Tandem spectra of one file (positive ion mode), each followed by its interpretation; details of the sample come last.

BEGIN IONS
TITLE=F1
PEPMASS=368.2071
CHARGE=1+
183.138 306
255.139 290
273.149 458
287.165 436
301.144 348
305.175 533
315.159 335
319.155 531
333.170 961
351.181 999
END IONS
C19H30NO6+; most likely C19H26O6 as [M+NH4]+. No structure assigned. It comes off at 7.8 min.
Peak assignments: 351.181 C19H27O6+ loss of NH3; 333.170 C19H25O5+ loss of H2O + NH3; 319.155 C18H23O5+ loss of CH7NO; 315.159 C19H23O4+ loss of 2 H2O + NH3; 305.175 C18H25O4+ loss of CH5NO2; 301.144 C18H21O4+ loss of CH9NO2; 287.165 C18H23O3+ loss of CH7NO3; 273.149 C17H21O3+ loss of C2H9NO3; 255.139 C17H19O2+; 183.138 C11H19O2+

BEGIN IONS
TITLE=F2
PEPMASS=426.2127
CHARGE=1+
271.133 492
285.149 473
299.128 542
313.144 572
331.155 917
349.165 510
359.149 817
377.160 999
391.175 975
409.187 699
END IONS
C21H32NO8+; most likely C21H28O8 as [M+NH4]+. No structure assigned. It comes off at 7.8 min.
Peak assignments: 409.187 C21H29O8+ loss of NH3; 391.175 C21H27O7+ loss of H2O + NH3; 377.160 C20H25O7+ loss of CH7NO; 359.149 C20H23O6+ loss of CH9NO2; 349.165 C19H25O6+ loss of C2H7NO2; 331.155 C19H23O5+ loss of C2H9NO3; 313.144 C19H21O4+; 299.128 C18H19O4+; 285.149 C18H21O3+

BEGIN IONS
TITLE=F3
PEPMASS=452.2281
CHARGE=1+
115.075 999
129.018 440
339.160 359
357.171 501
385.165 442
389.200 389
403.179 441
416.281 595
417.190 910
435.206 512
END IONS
C23H34NO8+; most likely C23H30O8 as [M+NH4]+. No structure assigned. It comes off at 7.8 min.
Peak assignments: 417.190 C23H29O7+ loss of H2O + NH3; 385.165 C22H25O6+ loss of CH9NO2; 357.171 C21H25O5+ loss of C2H9NO3; 339.160 C21H23O4+; 129.018 C5H5O4+; 115.075 C6H11O2+

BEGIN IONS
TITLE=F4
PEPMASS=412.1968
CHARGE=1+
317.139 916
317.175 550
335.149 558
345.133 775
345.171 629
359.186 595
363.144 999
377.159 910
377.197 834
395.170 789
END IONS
C20H30NO8+; most likely C20H26O8 as [M+NH4]+. No structure assigned. It comes off at 7.8 min.
Peak assignments: 395.170 C20H27O8+ loss of NH3; 377.159 C20H25O7+ loss of H2O + NH3; 363.144 C19H23O7+ loss of CH7NO; 345.133 C19H21O6+ loss of CH9NO2; 335.149 C18H23O6+ loss of C2H7NO2; 317.175 C19H25O4+ loss of CH5NO4; 317.139 C18H21O5+ loss of C2H9NO3

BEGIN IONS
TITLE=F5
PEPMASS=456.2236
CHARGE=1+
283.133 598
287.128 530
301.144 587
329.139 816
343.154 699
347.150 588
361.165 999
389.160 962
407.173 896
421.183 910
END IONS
Composition C22H34NO9+; not identified further. It comes off at 7.8 min.
Peak assignments: 389.160 C21H25O7+ loss of CH9NO2; 361.165 C20H25O6+ loss of C2H9NO3; 347.150 C19H23O6+; 343.154 C20H23O5+; 329.139 C19H21O5+

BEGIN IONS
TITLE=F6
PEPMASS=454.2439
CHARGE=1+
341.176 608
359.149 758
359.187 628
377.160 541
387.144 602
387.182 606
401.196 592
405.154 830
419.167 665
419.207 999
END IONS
C23H36NO8+; most likely C23H32O8 as [M+NH4]+. No structure assigned. It comes off at 7.8 min.
Peak assignments: 419.207 C23H31O7+ loss of H2O + NH3; 401.196 C23H29O6+ loss of 2 H2O + NH3; 377.160 C20H25O7+ loss of C3H11NO; 359.149 C20H23O6+ loss of C3H13NO2; 341.176 C21H25O4+

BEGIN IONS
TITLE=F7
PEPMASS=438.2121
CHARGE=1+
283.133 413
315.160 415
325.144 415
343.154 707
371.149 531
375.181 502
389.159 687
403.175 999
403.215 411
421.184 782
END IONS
C22H32NO8+; most likely C22H28O8 as [M+NH4]+. No structure assigned. Class: Prenol lipids. It comes off at 7.8 min.
Peak assignments: 403.175 C22H27O7+ loss of H2O + NH3; 389.159 C21H25O7+ loss of CH7NO; 375.181 C21H27O6+ loss of CH5NO2; 371.149 C21H23O6+ loss of CH9NO2; 343.154 C20H23O5+ loss of C2H9NO3; 325.144 C20H21O4+; 315.160 C19H23O4+

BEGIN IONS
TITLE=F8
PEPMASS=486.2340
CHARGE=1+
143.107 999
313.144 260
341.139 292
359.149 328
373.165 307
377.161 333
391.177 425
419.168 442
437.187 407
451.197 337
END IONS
C23H36NO10+; most likely C23H32O10 as [M+NH4]+. No structure assigned. It comes off at 7.8 min.
Peak assignments: 451.197 C23H31O9+ loss of H2O + NH3; 377.161 C20H25O7+; 373.165 C21H25O6+; 359.149 C20H23O6+; 341.139 C20H21O5+; 143.107 C8H15O2+

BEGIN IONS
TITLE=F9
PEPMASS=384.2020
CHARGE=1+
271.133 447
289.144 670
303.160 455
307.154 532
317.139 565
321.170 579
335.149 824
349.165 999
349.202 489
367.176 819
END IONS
C19H30NO7+; most likely C19H26O7 as [M+NH4]+. No structure assigned. It comes off at 7.8 min.
Peak assignments: 367.176 C19H27O7+ loss of NH3; 349.165 C19H25O6+ loss of H2O + NH3; 335.149 C18H23O6+ loss of CH7NO; 321.170 C18H25O5+ loss of CH5NO2; 317.139 C18H21O5+ loss of CH9NO2; 307.154 C17H23O5+ loss of C2H7NO2; 303.160 C18H23O4+ loss of CH7NO3; 289.144 C17H21O4+ loss of C2H9NO3; 271.133 C17H19O3+

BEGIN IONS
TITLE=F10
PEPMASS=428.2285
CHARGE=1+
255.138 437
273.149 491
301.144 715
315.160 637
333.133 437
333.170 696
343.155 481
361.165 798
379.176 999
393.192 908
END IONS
C21H34NO8+; most likely C21H30O8 as [M+NH4]+. No structure assigned. It comes off at 7.8 min.
Peak assignments: 393.192 C21H29O7+ loss of H2O + NH3; 379.176 C20H27O7+ loss of CH7NO; 361.165 C20H25O6+ loss of CH9NO2; 343.155 C20H23O5+ loss of CH11NO3; 333.170 C19H25O5+ loss of C2H9NO3; 333.133 C18H21O6+ loss of C3H13NO2; 315.160 C19H23O4+; 301.144 C18H21O4+

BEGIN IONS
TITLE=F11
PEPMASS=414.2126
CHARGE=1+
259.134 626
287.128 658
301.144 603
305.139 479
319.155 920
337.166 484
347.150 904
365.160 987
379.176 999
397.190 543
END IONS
C20H32NO8+; most likely C20H28O8 as [M+NH4]+. No structure assigned. It comes off at 7.8 min.
Peak assignments: 379.176 C20H27O7+ loss of H2O + NH3; 365.160 C19H25O7+ loss of CH7NO; 347.150 C19H23O6+ loss of CH9NO2; 337.166 C18H25O6+ loss of C2H7NO2; 319.155 C18H23O5+ loss of C2H9NO3; 305.139 C17H21O5+; 301.144 C18H21O4+; 287.128 C17H19O4+

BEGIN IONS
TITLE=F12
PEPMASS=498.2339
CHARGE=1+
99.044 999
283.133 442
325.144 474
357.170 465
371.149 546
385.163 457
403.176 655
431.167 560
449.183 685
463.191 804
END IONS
C24H36NO10+; most likely C24H32O10 as [M+NH4]+. No structure assigned. It comes off at 7.8 min.
Peak assignments: 449.183 C23H29O9+ loss of CH7NO; 403.176 C22H27O7+ loss of C2H9NO3; 371.149 C21H23O6+; 357.170 C21H25O5+; 99.044 C5H7O2+

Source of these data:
Source given for the study: environmental samples
Mass spectrometer: Q Exactive
Study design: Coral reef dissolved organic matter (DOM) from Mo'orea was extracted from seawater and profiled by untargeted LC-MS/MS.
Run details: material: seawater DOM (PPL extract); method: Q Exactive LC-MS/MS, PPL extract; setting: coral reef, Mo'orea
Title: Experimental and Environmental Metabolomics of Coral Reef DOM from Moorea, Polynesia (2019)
